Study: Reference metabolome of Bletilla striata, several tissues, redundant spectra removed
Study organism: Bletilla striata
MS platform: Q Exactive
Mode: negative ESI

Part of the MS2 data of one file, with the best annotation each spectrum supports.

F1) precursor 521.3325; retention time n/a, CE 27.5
59.0138 Th, 100 C2H3O2-
521.3327 Th, 62 precursor
461.3118 Th, 46
71.0138 Th, 23 C3H3O2-
479.3217 Th, 22
101.0244 Th, 17 C4H5O3-
85.0295 Th, 11 C4H5O2-
113.0245 Th, 10 C5H5O3-
73.0294 Th, 8 C3H5O2-
317.2692 Th, 6
161.0455 Th, 6 C6H9O5-
89.0245 Th, 5 C3H5O3-
462.3160 Th, 4
83.0138 Th, 4
61.9883 Th, 3
185.1546 Th, 3
99.0087 Th, 3
143.0346 Th, 3
95.0136 Th, 3
480.3248 Th, 2
69.9287 Th, 2
125.0244 Th, 2
119.0350 Th, 2
111.0089 Th, 2
57.0344 Th, 2
87.0088 Th, 2
55.0187 Th, 2
72.9930 Th, 1
Result: Composition C26H49O10-; not identified further.

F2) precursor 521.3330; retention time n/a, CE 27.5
521.3329 Th, 100 precursor
71.0138 Th, 45 C3H3O2-
59.0138 Th, 43 C2H3O2-
101.0243 Th, 26 C4H5O3-
89.0245 Th, 21 C3H5O3-
113.0244 Th, 16 C5H5O3-
359.2799 Th, 15
85.0295 Th, 15 C4H5O2-
119.0349 Th, 9 C4H7O4-
161.0456 Th, 8 C6H9O5-
73.0295 Th, 7 C3H5O2-
157.1233 Th, 5 C9H17O2-
83.0138 Th, 5 C4H3O2-
95.0137 Th, 4 C5H3O2-
55.0187 Th, 3 C3H3O-
57.0344 Th, 3 C3H5O-
159.0296 Th, 3 C6H7O5-
61.9883 Th, 2
99.0086 Th, 2 C4H3O3-
143.0346 Th, 2 C6H7O4-
319.1749 Th, 2
58.0058 Th, 2
111.0088 Th, 2 C5H3O3-
345.1919 Th, 2 C17H29O7-
87.0087 Th, 2 C3H3O3-
121.1025 Th, 2 C9H13-
72.9931 Th, 2 C2HO3-
179.0558 Th, 1
Result: C26H49O10-; most likely C26H50O10 as [M-H]-. No structure assigned.

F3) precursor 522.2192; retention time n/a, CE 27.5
61.9883 Th, 100
59.0138 Th, 8 C2H3O2-
69.9654 Th, 2
71.0138 Th, 2
111.0090 Th, 2
101.0247 Th, 1
113.0248 Th, 1
85.0298 Th, 1
89.0246 Th, 1
Result: Precursor ion composition C22H36NO13-; no structure assigned.

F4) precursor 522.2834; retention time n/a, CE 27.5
152.9958 Th, 100 C3H6O5P-
78.9590 Th, 47 O3P-
435.2513 Th, 20
171.0061 Th, 8 C3H8O6P-
96.9696 Th, 6 H2O4P-
522.2832 Th, 4 precursor
88.9881 Th, 3
150.9801 Th, 2
433.2361 Th, 2
436.2548 Th, 2
281.2484 Th, 1
Result: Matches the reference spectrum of LPS 18:1: C24H46NO9P, ion [M-H]-.

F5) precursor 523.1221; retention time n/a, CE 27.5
205.0505 Th, 100 C11H9O4-
163.0400 Th, 95 C9H7O3-
119.0502 Th, 61 C8H7O-
161.0607 Th, 55 C10H9O2-
265.0715 Th, 50
325.0921 Th, 50
367.1027 Th, 31
145.0294 Th, 28 C9H5O2-
59.0137 Th, 27 C2H3O2-
427.1248 Th, 26 C19H23O11- (C2H5ClO2 lost)
235.0613 Th, 24 C12H11O5-
133.0659 Th, 15 C9H9O-
71.0137 Th, 15 C3H3O2-
61.9883 Th, 14
101.0243 Th, 12 C4H5O3-
89.0243 Th, 9 C3H5O3-
121.0293 Th, 7 C7H5O2-
175.0248 Th, 6 C6H7O6-
75.0086 Th, 6 C2H3O3-
117.0344 Th, 5 C8H5O-
87.0090 Th, 5 C3H3O3-
523.1203 Th, 5 precursor
206.0526 Th, 5
165.0557 Th, 4
85.0294 Th, 4
164.0430 Th, 3
266.0733 Th, 3
326.0959 Th, 3
Result: Composition C21H28ClO13-; not identified further. Likely class: Cinnamic acids and derivatives.

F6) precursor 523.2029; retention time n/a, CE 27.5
127.0765 Th, 100 C7H11O2-
171.0662 Th, 80 C8H11O4-
523.2026 Th, 53 precursor
351.1292 Th, 46
59.0138 Th, 23 C2H3O2-
89.0244 Th, 20 C3H5O3-
179.0559 Th, 18 C6H11O6-
71.0138 Th, 15 C3H3O2-
129.0557 Th, 13 C6H9O3-
119.0349 Th, 10 C4H7O4-
101.0244 Th, 9 C4H5O3-
113.0244 Th, 7 C5H5O3-
153.0556 Th, 5 C8H9O3-
99.0815 Th, 3
161.0455 Th, 3
291.1089 Th, 3
73.0293 Th, 2
128.0795 Th, 2
189.0766 Th, 2
85.0292 Th, 2
172.0703 Th, 2
352.1321 Th, 2
143.0350 Th, 2
111.0087 Th, 2
307.1404 Th, 1
131.0349 Th, 1
87.0090 Th, 1
149.0453 Th, 1
Result: Composition C22H35O14-; not identified further.

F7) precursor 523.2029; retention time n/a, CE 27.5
127.0765 Th, 100 C7H11O2-
171.0662 Th, 78 C8H11O4-
523.2030 Th, 49 precursor
351.1294 Th, 40
59.0138 Th, 33 C2H3O2-
89.0244 Th, 25 C3H5O3-
71.0138 Th, 23 C3H3O2-
101.0244 Th, 15 C4H5O3-
179.0560 Th, 15 C6H11O6-
129.0558 Th, 15 C6H9O3-
119.0349 Th, 10 C4H7O4-
113.0245 Th, 9 C5H5O3-
61.9883 Th, 6
85.0295 Th, 5 C4H5O2-
153.0555 Th, 5 C8H9O3-
161.0454 Th, 4
73.0294 Th, 4
361.2936 Th, 3
128.0800 Th, 3
143.0349 Th, 3
99.0816 Th, 2
189.0768 Th, 2
87.0087 Th, 2
172.0698 Th, 2
352.1333 Th, 2
83.0139 Th, 2
291.1093 Th, 2
57.0344 Th, 2
Result: Composition C22H35O14-; not identified further.

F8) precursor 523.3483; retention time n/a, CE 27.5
523.3482 Th, 100 precursor
71.0138 Th, 42 C3H3O2-
59.0137 Th, 39 C2H3O2-
101.0244 Th, 23 C4H5O3-
89.0244 Th, 19 C3H5O3-
361.2954 Th, 18
85.0295 Th, 16 C4H5O2-
113.0244 Th, 16 C5H5O3-
119.0349 Th, 8 C4H7O4-
73.0294 Th, 7 C3H5O2-
161.0455 Th, 7 C6H9O5-
57.0344 Th, 4 C3H5O-
95.0137 Th, 4 C5H3O2-
83.0137 Th, 4 C4H3O2-
61.9883 Th, 3
99.0086 Th, 3 C4H3O3-
111.0087 Th, 3 C5H3O3-
55.0187 Th, 2 C3H3O-
72.9929 Th, 2 C2HO3-
87.0085 Th, 2 C3H3O3-
179.0559 Th, 2 C6H11O6-
143.0351 Th, 2 C6H7O4-
159.0296 Th, 2 C6H7O5-
157.1229 Th, 2
58.0058 Th, 1
313.1082 Th, 1
461.1462 Th, 1
362.2979 Th, 1
Result: C26H51O10-; most likely C26H52O10 as [M-H]-. No structure assigned.
